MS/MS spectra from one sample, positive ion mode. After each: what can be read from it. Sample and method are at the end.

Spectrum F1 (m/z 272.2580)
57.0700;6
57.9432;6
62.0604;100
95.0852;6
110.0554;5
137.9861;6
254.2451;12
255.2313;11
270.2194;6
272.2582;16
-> N-acylethanolamine; NAE 14:0; C16H33NO2; [M+H]+. Eluted at 6.4 min.
Peaks: 57.0700: C4H9+; 62.0604: C2H8NO+; 95.0852: C7H11+ (loss of C9H23NO2); 255.2313: C16H31O2+ (loss of NH3); 272.2582: C16H34NO2+ (precursor)

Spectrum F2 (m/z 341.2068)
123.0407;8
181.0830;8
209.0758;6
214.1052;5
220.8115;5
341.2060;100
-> No annotation. Eluted at 6.8 min.

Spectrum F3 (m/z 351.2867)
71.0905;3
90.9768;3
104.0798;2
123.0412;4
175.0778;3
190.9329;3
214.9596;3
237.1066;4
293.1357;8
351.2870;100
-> No annotation. Eluted at 5.7 min.

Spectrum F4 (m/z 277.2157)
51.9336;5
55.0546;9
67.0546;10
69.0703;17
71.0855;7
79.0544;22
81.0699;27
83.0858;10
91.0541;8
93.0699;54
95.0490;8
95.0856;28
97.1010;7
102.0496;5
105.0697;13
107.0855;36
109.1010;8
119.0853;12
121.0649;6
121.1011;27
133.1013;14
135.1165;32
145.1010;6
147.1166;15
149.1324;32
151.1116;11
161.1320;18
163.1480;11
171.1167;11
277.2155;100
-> Composition C18H29O2+; not identified further. (p = 1.00). Eluted at 6.6 min.
Peaks: 55.0546: C4H7+; 67.0546: C5H7+; 69.0703: C5H9+; 71.0855: C5H11+; 79.0544: C6H7+ (loss of C12H22O2); 81.0699: C6H9+ (loss of C12H20O2); 83.0858: C6H11+ (loss of C12H18O2); 91.0541: C7H7+ (loss of C11H22O2); 93.0699: C7H9+ (loss of C11H20O2); 95.0490: C6H7O+ (loss of C12H22O); 95.0856: C7H11+ (loss of C11H18O2); 97.1010: C7H13+ (loss of C11H16O2); 105.0697: C8H9+ (loss of C10H20O2); 107.0855: C8H11+ (loss of C10H18O2); 109.1010: C8H13+ (loss of C10H16O2); 119.0853: C9H11+ (loss of C9H18O2); 121.0649: C8H9O+ (loss of C10H20O); 121.1011: C9H13+ (loss of C9H16O2); 133.1013: C10H13+ (loss of C8H16O2); 135.1165: C10H15+ (loss of C8H14O2); 145.1010: C11H13+ (loss of C7H16O2); 147.1166: C11H15+ (loss of C7H14O2); 149.1324: C11H17+ (loss of C7H12O2); 151.1116: C10H15O+ (loss of C8H14O); 161.1320: C12H17+ (loss of C6H12O2); 163.1480: C12H19+ (loss of C6H10O2); 277.2155: C18H29O2+ (precursor)

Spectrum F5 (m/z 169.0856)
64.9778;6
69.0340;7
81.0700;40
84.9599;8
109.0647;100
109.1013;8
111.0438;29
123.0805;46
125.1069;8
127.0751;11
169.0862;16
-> Ion C9H13O3+, likely [M+H]+ of C9H12O3; structure open. (p = 0.95). Eluted at 6.5 min.
Peaks: 69.0340: C4H5O+ (loss of C5H8O2); 81.0700: C6H9+ (loss of C3H4O3); 109.0647: C7H9O+ (loss of C2H4O2); 111.0438: C6H7O2+ (loss of C3H6O); 123.0805: C8H11O+ (loss of CH2O2); 127.0751: C7H11O2+ (loss of C2H2O); 169.0862: C9H13O3+ (precursor)
Chance of each structure for C9H12O3 [M+H]+: 3-methyl-2-(3-oxobutyl)-2H-furan-5-one, CC(=O)CCC1OC(=O)C=C1C 40%; 3,5-dimethyl-5-(2-oxopropyl)furan-2-one, CC(=O)CC1(C)C=C(C)C(=O)O1 10%; CC(=O)CCC1=C(C)COC1=O (in silico) 5%; none of these 45%

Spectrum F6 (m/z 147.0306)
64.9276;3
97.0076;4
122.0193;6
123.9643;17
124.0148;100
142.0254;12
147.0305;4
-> No confident match or formula. Eluted at 6.5 min.

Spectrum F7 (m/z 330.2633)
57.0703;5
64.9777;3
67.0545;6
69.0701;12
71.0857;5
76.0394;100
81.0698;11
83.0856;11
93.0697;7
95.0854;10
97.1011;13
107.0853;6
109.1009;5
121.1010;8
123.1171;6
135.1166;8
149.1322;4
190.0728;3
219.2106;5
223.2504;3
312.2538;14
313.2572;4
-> [M+H]+, C18H35NO4, CCCCCCCCCCCCCC(O)CC(=O)NCC(=O)O, 3-hydroxyhexadecanoyl glycine [level 2] Chain isomers are possible. Class: Organic acids and derivatives / Carboxylic acids and derivatives. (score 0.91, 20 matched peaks). Eluted at 6.4 min.
Peaks: 57.0703: C4H9+; 67.0545: C5H7+; 69.0701: C5H9+; 71.0857: C5H11+; 76.0394: C2H6NO2+; 81.0698: C6H9+; 83.0856: C6H11+; 93.0697: C7H9+; 95.0854: C7H11+; 97.1011: C7H13+; 107.0853: C8H11+; 109.1009: C8H13+; 121.1010: C9H13+; 123.1171: C9H15+; 135.1166: C10H15+ (loss of C8H21NO4); 149.1322: C11H17+ (loss of C7H19NO4); 219.2106: C16H27+ (loss of C2H9NO4); 312.2538: C18H34NO3+ (loss of H2O)

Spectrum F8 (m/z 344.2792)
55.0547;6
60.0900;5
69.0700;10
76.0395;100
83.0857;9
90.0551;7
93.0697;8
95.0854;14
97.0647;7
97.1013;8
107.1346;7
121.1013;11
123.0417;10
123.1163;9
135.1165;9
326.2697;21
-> Composition C19H38NO4+; not identified further. Class: Carboxylic acids and derivatives. (p = 1.00). Eluted at 6.7 min.
Peaks: 55.0547: C4H7+; 69.0700: C5H9+; 76.0395: C2H6NO2+; 83.0857: C6H11+; 90.0551: C3H8NO2+; 93.0697: C7H9+; 95.0854: C7H11+; 97.0647: C6H9O+; 97.1013: C7H13+; 121.1013: C9H13+; 123.1163: C9H15+; 135.1165: C10H15+

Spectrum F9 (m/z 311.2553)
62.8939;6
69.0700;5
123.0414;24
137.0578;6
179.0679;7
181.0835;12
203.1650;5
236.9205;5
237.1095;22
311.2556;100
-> No confident match or formula. Eluted at 6.3 min.

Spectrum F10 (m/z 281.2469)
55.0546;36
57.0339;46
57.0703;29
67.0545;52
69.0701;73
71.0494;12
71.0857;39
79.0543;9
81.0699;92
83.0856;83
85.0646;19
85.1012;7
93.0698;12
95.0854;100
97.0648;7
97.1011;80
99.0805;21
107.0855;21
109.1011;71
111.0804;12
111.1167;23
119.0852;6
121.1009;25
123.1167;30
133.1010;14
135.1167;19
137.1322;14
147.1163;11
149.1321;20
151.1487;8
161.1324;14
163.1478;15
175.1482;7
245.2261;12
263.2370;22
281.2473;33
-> Composition C18H33O2+; not identified further. Class: Fatty Acyls. (p = 1.00). Eluted at 7.0 min.
Peaks: 55.0546: C4H7+; 57.0339: C3H5O+; 57.0703: C4H9+; 67.0545: C5H7+; 69.0701: C5H9+; 71.0494: C4H7O+; 71.0857: C5H11+; 79.0543: C6H7+; 81.0699: C6H9+; 83.0856: C6H11+ (loss of C12H22O2); 85.0646: C5H9O+ (loss of C13H24O); 85.1012: C6H13+ (loss of C12H20O2); 93.0698: C7H9+ (loss of C11H24O2); 95.0854: C7H11+ (loss of C11H22O2); 97.0648: C6H9O+ (loss of C12H24O); 97.1011: C7H13+ (loss of C11H20O2); 99.0805: C6H11O+ (loss of C12H22O); 107.0855: C8H11+ (loss of C10H22O2); 109.1011: C8H13+ (loss of C10H20O2); 111.0804: C7H11O+ (loss of C11H22O); 111.1167: C8H15+ (loss of C10H18O2); 119.0852: C9H11+ (loss of C9H22O2); 121.1009: C9H13+ (loss of C9H20O2); 123.1167: C9H15+ (loss of C9H18O2); 133.1010: C10H13+ (loss of C8H20O2); 135.1167: C10H15+ (loss of C8H18O2); 137.1322: C10H17+ (loss of C8H16O2); 147.1163: C11H15+ (loss of C7H18O2); 149.1321: C11H17+ (loss of C7H16O2); 151.1487: C11H19+ (loss of C7H14O2); 163.1478: C12H19+ (loss of C6H14O2); 245.2261: C18H29+ (loss of 2 H2O); 263.2370: C18H31O+ (loss of H2O); 281.2473: C18H33O2+ (precursor)

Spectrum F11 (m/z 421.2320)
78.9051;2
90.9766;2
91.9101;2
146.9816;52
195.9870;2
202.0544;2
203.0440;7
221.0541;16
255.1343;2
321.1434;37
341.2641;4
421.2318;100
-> Ion C18H39NaO7P+, likely [M+Na]+ of C18H39O7P; structure open. Class: Organic phosphoric acids and derivatives. (p = 0.99). Eluted at 6.5 min.
Peaks: 146.9816: C2H5NaO4P+; 203.0440: C6H13NaO4P+; 221.0541: C6H15NaO5P+; 321.1434: C12H27NaO6P+ (loss of C6H12O); 421.2318: C18H39NaO7P+ (precursor)
Chance of each structure for C18H39O7P [M+Na]+: Tri(butoxyethyl)phosphate, CCCCOCCOP(=O)(OCCOCCCC)OCCOCCCC 17%; none of these 83%

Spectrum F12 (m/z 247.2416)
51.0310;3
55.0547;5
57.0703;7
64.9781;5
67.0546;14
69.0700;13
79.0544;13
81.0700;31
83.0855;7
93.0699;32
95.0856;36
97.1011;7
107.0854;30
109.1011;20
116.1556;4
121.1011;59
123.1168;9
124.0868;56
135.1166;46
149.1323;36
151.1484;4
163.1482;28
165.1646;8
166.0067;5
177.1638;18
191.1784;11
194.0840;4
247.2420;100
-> Composition C18H31+; not identified further. (p = 1.00). Eluted at 6.8 min.
Peaks: 55.0547: C4H7+ (loss of C14H24); 57.0703: C4H9+ (loss of C14H22); 67.0546: C5H7+ (loss of C13H24); 69.0700: C5H9+ (loss of C13H22); 79.0544: C6H7+ (loss of C12H24); 81.0700: C6H9+ (loss of C12H22); 83.0855: C6H11+ (loss of C12H20); 93.0699: C7H9+ (loss of C11H22); 95.0856: C7H11+ (loss of C11H20); 97.1011: C7H13+ (loss of C11H18); 107.0854: C8H11+ (loss of C10H20); 109.1011: C8H13+ (loss of C10H18); 121.1011: C9H13+ (loss of C9H18); 123.1168: C9H15+ (loss of C9H16); 135.1166: C10H15+ (loss of C8H16); 149.1323: C11H17+ (loss of C7H14); 151.1484: C11H19+ (loss of C7H12); 163.1482: C12H19+ (loss of C6H12); 165.1646: C12H21+ (loss of C6H10); 177.1638: C13H21+ (loss of C5H10); 191.1784: C14H23+ (loss of C4H8); 247.2420: C18H31+ (precursor)

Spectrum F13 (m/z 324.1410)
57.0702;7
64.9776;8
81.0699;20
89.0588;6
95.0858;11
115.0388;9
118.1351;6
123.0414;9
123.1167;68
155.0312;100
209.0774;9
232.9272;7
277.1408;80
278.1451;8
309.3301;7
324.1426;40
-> Ion C14H23NNaO6+, likely [M+Na]+ of C14H23NO6; structure open. Class: Fatty Acyls. (p = 0.95). Eluted at 5.5 min.
Peaks: 57.0702: C4H9+; 81.0699: C6H9+; 89.0588: C4H9O2+; 95.0858: C7H11+; 115.0388: C5H7O3+; 123.0414: C5H8NaO2+; 123.1167: C9H15+; 155.0312: C5H8NaO4+ (loss of C9H15NO2); 209.0774: C9H14NaO4+ (loss of C5H9NO2); 324.1426: C14H23NNaO6+ (precursor)

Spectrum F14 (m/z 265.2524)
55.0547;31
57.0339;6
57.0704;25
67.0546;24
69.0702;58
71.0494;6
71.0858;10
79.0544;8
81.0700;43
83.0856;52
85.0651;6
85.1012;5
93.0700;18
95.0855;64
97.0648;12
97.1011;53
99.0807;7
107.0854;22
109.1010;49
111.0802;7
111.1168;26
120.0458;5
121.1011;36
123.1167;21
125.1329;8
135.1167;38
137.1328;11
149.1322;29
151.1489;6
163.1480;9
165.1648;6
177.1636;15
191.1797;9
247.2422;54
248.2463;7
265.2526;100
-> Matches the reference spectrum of FA 18:1: C18H34O2, ion [M+H-H2O]+. Double-bond position and branching are not determined. Compound class: fatty acid. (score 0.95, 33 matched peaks). Eluted at 6.8 min.
Peaks: 55.0547: C4H7+; 57.0339: C3H5O+; 57.0704: C4H9+; 67.0546: C5H7+ (loss of C13H26O); 69.0702: C5H9+ (loss of C13H24O); 71.0494: C4H7O+ (loss of C14H26); 71.0858: C5H11+ (loss of C13H22O); 79.0544: C6H7+ (loss of C12H26O); 81.0700: C6H9+ (loss of C12H24O); 83.0856: C6H11+ (loss of C12H22O); 85.0651: C5H9O+ (loss of C13H24); 85.1012: C6H13+ (loss of C12H20O); 93.0700: C7H9+ (loss of C11H24O); 95.0855: C7H11+ (loss of C11H22O); 97.0648: C6H9O+ (loss of C12H24); 97.1011: C7H13+ (loss of C11H20O); 99.0807: C6H11O+ (loss of C12H22); 107.0854: C8H11+ (loss of C10H22O); 109.1010: C8H13+ (loss of C10H20O); 111.0802: C7H11O+ (loss of C11H22); 111.1168: C8H15+ (loss of C10H18O); 121.1011: C9H13+ (loss of C9H20O); 123.1167: C9H15+ (loss of C9H18O); 125.1329: C9H17+ (loss of C9H16O); 135.1167: C10H15+ (loss of C8H18O); 137.1328: C10H17+ (loss of C8H16O); 149.1322: C11H17+ (loss of C7H16O); 151.1489: C11H19+ (loss of C7H14O); 163.1480: C12H19+ (loss of C6H14O); 177.1636: C13H21+ (loss of C5H12O); 191.1797: C14H23+ (loss of C4H10O); 247.2422: C18H31+ (loss of H2O); 265.2526: C18H33O+ (precursor)

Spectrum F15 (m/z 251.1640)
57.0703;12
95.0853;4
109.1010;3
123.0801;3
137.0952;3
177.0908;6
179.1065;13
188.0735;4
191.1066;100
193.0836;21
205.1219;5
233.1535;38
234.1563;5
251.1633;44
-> Ion C15H23O3+, likely [M+H]+ of C15H22O3; structure open. (p = 0.93). Eluted at 5.6 min.
Peaks: 57.0703: C4H9+ (loss of C11H14O3); 95.0853: C7H11+ (loss of C8H12O3); 177.0908: C11H13O2+ (loss of C4H10O); 179.1065: C11H15O2+ (loss of C4H8O); 191.1066: C12H15O2+ (loss of C3H8O); 205.1219: C13H17O2+ (loss of C2H6O); 233.1535: C15H21O2+ (loss of H2O); 251.1633: C15H23O3+ (precursor)

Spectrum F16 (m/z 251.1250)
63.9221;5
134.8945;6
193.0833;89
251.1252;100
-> Composition C12H20NaO4+; not identified further. (p = 0.90). Eluted at 6.6 min.
Peaks: 193.0833: C9H14NaO3+ (loss of C3H6O); 251.1252: C12H20NaO4+ (precursor)

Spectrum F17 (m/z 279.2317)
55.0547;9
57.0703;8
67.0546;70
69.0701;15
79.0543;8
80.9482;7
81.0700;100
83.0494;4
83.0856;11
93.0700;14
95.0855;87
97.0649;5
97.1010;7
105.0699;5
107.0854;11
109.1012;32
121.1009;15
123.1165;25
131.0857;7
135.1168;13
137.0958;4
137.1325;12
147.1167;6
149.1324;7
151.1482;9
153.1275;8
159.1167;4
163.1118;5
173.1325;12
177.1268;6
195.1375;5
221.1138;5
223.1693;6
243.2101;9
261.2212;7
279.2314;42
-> Composition C18H31O2+; not identified further. Class: Fatty Acyls. (p = 1.00). Eluted at 6.3 min.
Peaks: 55.0547: C4H7+; 57.0703: C4H9+; 67.0546: C5H7+; 69.0701: C5H9+; 79.0543: C6H7+; 81.0700: C6H9+ (loss of C12H22O2); 83.0494: C5H7O+ (loss of C13H24O); 83.0856: C6H11+ (loss of C12H20O2); 93.0700: C7H9+ (loss of C11H22O2); 95.0855: C7H11+ (loss of C11H20O2); 97.0649: C6H9O+ (loss of C12H22O); 97.1010: C7H13+ (loss of C11H18O2); 105.0699: C8H9+ (loss of C10H22O2); 107.0854: C8H11+ (loss of C10H20O2); 109.1012: C8H13+ (loss of C10H18O2); 121.1009: C9H13+ (loss of C9H18O2); 123.1165: C9H15+ (loss of C9H16O2); 131.0857: C10H11+ (loss of C8H20O2); 135.1168: C10H15+ (loss of C8H16O2); 137.0958: C9H13O+ (loss of C9H18O); 137.1325: C10H17+ (loss of C8H14O2); 147.1167: C11H15+ (loss of C7H16O2); 149.1324: C11H17+ (loss of C7H14O2); 151.1482: C11H19+ (loss of C7H12O2); 153.1275: C10H17O+ (loss of C8H14O); 163.1118: C11H15O+ (loss of C7H16O); 177.1268: C12H17O+ (loss of C6H14O); 195.1375: C12H19O2+ (loss of C6H12); 223.1693: C14H23O2+ (loss of C4H8); 243.2101: C18H27+ (loss of 2 H2O); 261.2212: C18H29O+ (loss of H2O); 279.2314: C18H31O2+ (precursor)

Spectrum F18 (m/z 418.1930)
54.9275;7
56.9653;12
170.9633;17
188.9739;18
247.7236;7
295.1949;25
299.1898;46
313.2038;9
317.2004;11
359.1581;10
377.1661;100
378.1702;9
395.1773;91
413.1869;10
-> Unassigned. Eluted at 5.8 min.

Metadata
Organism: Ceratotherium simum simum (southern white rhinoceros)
Instrument: Q Exactive
This injection: material: feces; sex: female; method: C18 reverse phase, positive ESI, Q Exactive; health: healthy; latitude and longitude as deposited: 32.88 N, 117.23 W; setting: zoo; extract: methanol-water (1:1)
Study: SD Zoo - Rhino fecal samples 2019
Keywords: Rhino, fecal
Accession: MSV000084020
